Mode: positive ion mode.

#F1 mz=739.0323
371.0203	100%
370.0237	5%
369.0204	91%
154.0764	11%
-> No annotation. Retention 250 s.

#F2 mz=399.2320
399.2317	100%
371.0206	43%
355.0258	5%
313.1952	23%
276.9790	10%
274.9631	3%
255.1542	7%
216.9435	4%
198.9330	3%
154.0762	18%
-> Unassigned. Retention 251 s.

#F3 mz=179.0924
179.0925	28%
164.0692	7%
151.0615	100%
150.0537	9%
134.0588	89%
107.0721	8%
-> Not annotated. Retention 256 s.

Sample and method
Sample origin: Homo sapiens
MS platform: Q Exactive
Extract: methanol-water (1:1)
Material: tooth powder
Method: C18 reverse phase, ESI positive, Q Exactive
Clinical group: no disease reported
Project: phase2 1000 teeth
Accession: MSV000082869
